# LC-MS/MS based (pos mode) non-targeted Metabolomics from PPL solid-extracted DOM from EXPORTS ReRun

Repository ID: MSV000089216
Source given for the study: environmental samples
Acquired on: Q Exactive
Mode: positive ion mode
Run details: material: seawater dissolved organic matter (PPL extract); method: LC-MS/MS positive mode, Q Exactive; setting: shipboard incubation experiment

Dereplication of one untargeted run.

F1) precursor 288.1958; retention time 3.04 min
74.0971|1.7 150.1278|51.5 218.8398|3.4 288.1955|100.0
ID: The ion is C18H26NO2+. Confidence 0.99.
Peak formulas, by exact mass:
m/z 288.1955 C18H26NO2+ (precursor)
m/z 150.1278 C10H16N+

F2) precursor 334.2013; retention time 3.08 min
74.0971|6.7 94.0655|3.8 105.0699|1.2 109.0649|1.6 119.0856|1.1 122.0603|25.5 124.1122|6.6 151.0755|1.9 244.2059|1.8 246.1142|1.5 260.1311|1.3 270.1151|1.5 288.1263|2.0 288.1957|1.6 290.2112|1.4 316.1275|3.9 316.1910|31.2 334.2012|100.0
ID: Likely formula C19H27NO4 ([M+H]+, ion C19H28NO4+). Confidence 0.75.
Peak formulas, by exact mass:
m/z 334.2012 C19H28NO4+ (precursor)
m/z 316.1910 C19H26NO3+ loss of H2O
m/z 288.1957 C18H26NO2+ loss of CH2O2
m/z 244.2059 C17H26N+ loss of C2H2O4
m/z 151.0755 C9H11O2+
m/z 124.1122 C8H14N+
m/z 122.0603 C7H8NO+
m/z 109.0649 C7H9O+
m/z 94.0655 C6H8N+
m/z 74.0971 C4H12N+

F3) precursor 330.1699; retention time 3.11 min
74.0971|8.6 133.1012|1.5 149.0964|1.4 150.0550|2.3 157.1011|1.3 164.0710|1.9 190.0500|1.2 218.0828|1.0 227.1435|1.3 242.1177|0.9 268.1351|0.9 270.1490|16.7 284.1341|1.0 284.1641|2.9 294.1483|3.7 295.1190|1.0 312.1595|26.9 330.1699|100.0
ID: The ion is C19H24NO4+. Confidence 1.00.
Peak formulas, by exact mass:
m/z 330.1699 C19H24NO4+ (precursor)
m/z 312.1595 C19H22NO3+ loss of H2O
m/z 270.1490 C17H20NO2+ loss of C2H4O2
m/z 227.1435 C16H19O+
m/z 190.0500 C10H8NO3+
m/z 164.0710 C9H10NO2+
m/z 157.1011 C12H13+
m/z 150.0550 C8H8NO2+
m/z 149.0964 C10H13O+
m/z 133.1012 C10H13+
m/z 74.0971 C4H12N+

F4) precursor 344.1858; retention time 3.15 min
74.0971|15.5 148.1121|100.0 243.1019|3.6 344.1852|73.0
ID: The ion is C20H26NO4+. Confidence 1.00.
Peak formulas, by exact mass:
m/z 344.1852 C20H26NO4+ (precursor)
m/z 148.1121 C10H14N+
m/z 74.0971 C4H12N+

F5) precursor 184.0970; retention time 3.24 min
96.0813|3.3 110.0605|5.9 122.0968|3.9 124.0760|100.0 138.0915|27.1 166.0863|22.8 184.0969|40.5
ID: Likely formula C9H13NO3 ([M+H]+, ion C9H14NO3+). Confidence 0.91.
Peak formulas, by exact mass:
m/z 184.0969 C9H14NO3+ (precursor)
m/z 166.0863 C9H12NO2+ loss of H2O
m/z 138.0915 C8H12NO+ loss of CH2O2
m/z 124.0760 C7H10NO+ loss of C2H4O2
m/z 110.0605 C6H8NO+ loss of C3H6O2
Possible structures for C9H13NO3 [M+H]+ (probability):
CC1(C)OC(=O)C2C(=O)NCCC21: 0.07
O=C(O)CC12CCCN1C(=O)CC2 (in silico): 0.04
not listed: 0.89

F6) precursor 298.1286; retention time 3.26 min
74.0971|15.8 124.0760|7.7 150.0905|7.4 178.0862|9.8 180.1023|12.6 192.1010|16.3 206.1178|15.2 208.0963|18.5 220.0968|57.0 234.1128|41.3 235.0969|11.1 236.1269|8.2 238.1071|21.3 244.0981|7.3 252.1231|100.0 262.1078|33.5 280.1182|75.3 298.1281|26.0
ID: Likely formula C14H19NO6 ([M+H]+, ion C14H20NO6+). Confidence 0.84.
Peak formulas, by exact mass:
m/z 298.1281 C14H20NO6+ (precursor)
m/z 280.1182 C14H18NO5+ loss of H2O
m/z 262.1078 C14H16NO4+ loss of 2 H2O
m/z 252.1231 C13H18NO4+ loss of CH2O2
m/z 244.0981 C14H14NO3+ loss of 3 H2O
m/z 238.1071 C12H16NO4+ loss of C2H4O2
m/z 235.0969 C13H15O4+ loss of CH5NO2
m/z 234.1128 C13H16NO3+ loss of CH2O2 + H2O
m/z 220.0968 C12H14NO3+ loss of C2H6O3
m/z 206.1178 C12H16NO2+ loss of C2H4O4
m/z 180.1023 C10H14NO2+
m/z 178.0862 C10H12NO2+
m/z 124.0760 C7H10NO+
m/z 74.0971 C4H12N+

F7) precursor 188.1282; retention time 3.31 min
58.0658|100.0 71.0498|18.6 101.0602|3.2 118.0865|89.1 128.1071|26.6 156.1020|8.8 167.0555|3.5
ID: Likely formula C9H17NO3 ([M+H]+, ion C9H18NO3+). Confidence 0.96.
Peak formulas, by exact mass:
m/z 156.1020 C8H14NO2+ loss of CH4O
m/z 128.1071 C7H14NO+ loss of C2H4O2
m/z 118.0865 C5H12NO2+ loss of C4H6O
m/z 71.0498 C4H7O+
m/z 58.0658 C3H8N+

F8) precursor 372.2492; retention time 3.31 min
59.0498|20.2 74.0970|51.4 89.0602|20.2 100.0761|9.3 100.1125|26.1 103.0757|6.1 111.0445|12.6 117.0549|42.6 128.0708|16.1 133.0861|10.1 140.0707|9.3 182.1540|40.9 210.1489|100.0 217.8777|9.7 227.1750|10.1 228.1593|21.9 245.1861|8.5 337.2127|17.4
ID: Likely formula C18H33N3O5 ([M+H]+, ion C18H34N3O5+). Likely class: Fatty Acyls. Confidence 0.73.
Peak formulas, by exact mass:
m/z 337.2127 C18H29N2O4+ loss of H2O + NH3
m/z 245.1861 C12H25N2O3+
m/z 228.1593 C12H22NO3+
m/z 210.1489 C12H20NO2+
m/z 182.1540 C11H20NO+
m/z 140.0707 C7H10NO2+
m/z 128.0708 C6H10NO2+
m/z 117.0549 C5H9O3+
m/z 111.0445 C6H7O2+
m/z 103.0757 C5H11O2+
m/z 100.1125 C6H14N+
m/z 100.0761 C5H10NO+
m/z 74.0970 C4H12N+
m/z 59.0498 C3H7O+

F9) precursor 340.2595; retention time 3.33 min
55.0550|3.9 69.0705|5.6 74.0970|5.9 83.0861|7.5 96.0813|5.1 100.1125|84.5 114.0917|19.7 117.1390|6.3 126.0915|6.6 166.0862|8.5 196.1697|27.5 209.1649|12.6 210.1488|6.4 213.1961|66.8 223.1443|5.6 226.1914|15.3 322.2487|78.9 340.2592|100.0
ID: Likely formula C18H33N3O3 ([M+H]+, ion C18H34N3O3+). Confidence 0.91.
Peak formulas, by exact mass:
m/z 340.2592 C18H34N3O3+ (precursor)
m/z 226.1914 C12H24N3O+
m/z 223.1443 C12H19N2O2+
m/z 213.1961 C12H25N2O+
m/z 210.1488 C12H20NO2+
m/z 209.1649 C12H21N2O+
m/z 196.1697 C12H22NO+
m/z 166.0862 C9H12NO2+
m/z 126.0915 C7H12NO+
m/z 117.1390 C6H17N2+
m/z 114.0917 C6H12NO+
m/z 100.1125 C6H14N+
m/z 96.0813 C6H10N+
m/z 83.0861 C6H11+
m/z 74.0970 C4H12N+
m/z 69.0705 C5H9+
m/z 55.0550 C4H7+
Possible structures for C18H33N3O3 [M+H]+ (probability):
O=C1CCCCCNC(=O)CCCCC(=O)NCCCCCCN1 (in silico): 0.17
O=C1CCCCCNC(=O)CCCCCNC(=O)CCCCCN1: 0.12
not listed: 0.71

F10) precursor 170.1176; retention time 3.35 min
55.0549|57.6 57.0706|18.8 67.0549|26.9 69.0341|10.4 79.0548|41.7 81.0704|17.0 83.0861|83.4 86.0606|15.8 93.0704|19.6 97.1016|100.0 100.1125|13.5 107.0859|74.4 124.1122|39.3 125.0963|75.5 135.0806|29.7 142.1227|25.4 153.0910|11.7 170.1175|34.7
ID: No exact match. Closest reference: Azelaic acid, O=C(O)CCCCCCCC(=O)O ([M+H-H2O]+ 171.1016), shifted by -0.9840 (+HN -O). That gives C9H16NO2+. The link is tentative.
Peak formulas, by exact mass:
m/z 170.1175 C9H16NO2+ (precursor)
m/z 135.0806 C9H11O+ loss of H2O + NH3
m/z 125.0963 C8H13O+ loss of CH3NO
m/z 124.1122 C8H14N+ loss of CH2O2
m/z 107.0859 C8H11+ loss of CH5NO2
m/z 100.1125 C6H14N+ loss of C3H2O2
m/z 97.1016 C7H13+ loss of C2H3NO2
m/z 93.0704 C7H9+ loss of C2H7NO2
m/z 86.0606 C4H8NO+ loss of C5H8O
m/z 83.0861 C6H11+ loss of C3H5NO2
m/z 81.0704 C6H9+ loss of C3H7NO2
m/z 79.0548 C6H7+ loss of C3H9NO2
m/z 69.0341 C4H5O+
m/z 67.0549 C5H7+
m/z 55.0549 C4H7+

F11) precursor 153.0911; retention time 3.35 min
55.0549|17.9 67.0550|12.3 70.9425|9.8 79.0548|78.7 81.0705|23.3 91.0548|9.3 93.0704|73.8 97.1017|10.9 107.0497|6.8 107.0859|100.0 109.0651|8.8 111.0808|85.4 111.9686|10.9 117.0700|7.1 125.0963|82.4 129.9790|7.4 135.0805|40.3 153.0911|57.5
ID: The ion is C9H13O2+. Confidence 1.00.
Peak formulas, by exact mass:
m/z 153.0911 C9H13O2+ (precursor)
m/z 135.0805 C9H11O+ loss of H2O
m/z 125.0963 C8H13O+ loss of CO
m/z 117.0700 C9H9+ loss of 2 H2O
m/z 111.0808 C7H11O+ loss of C2H2O
m/z 109.0651 C7H9O+ loss of C2H4O
m/z 107.0859 C8H11+ loss of CH2O2
m/z 107.0497 C7H7O+ loss of C2H6O
m/z 97.1017 C7H13+ loss of C2O2
m/z 93.0704 C7H9+ loss of C2H4O2
m/z 91.0548 C7H7+ loss of C2H6O2
m/z 81.0705 C6H9+ loss of C3H4O2
m/z 79.0548 C6H7+ loss of C3H6O2
m/z 67.0550 C5H7+ loss of C4H6O2
m/z 55.0549 C4H7+ loss of C5H6O2

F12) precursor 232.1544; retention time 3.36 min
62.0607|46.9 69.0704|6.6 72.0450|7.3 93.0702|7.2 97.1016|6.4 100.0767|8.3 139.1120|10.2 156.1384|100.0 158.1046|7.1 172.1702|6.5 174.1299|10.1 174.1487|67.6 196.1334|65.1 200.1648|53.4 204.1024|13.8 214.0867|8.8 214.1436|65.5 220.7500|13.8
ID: The ion is C11H22NO4+. Confidence 1.00.
Peak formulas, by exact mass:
m/z 214.1436 C11H20NO3+ loss of H2O
m/z 196.1334 C11H18NO2+ loss of 2 H2O
m/z 174.1487 C9H20NO2+ loss of C2H2O2
m/z 156.1384 C9H18NO+ loss of C2H4O3
m/z 139.1120 C9H15O+ loss of C2H7NO3
m/z 100.0767 C5H10NO+
m/z 97.1016 C7H13+
m/z 93.0702 C7H9+
m/z 72.0450 C3H6NO+
m/z 69.0704 C5H9+
m/z 62.0607 C2H8NO+
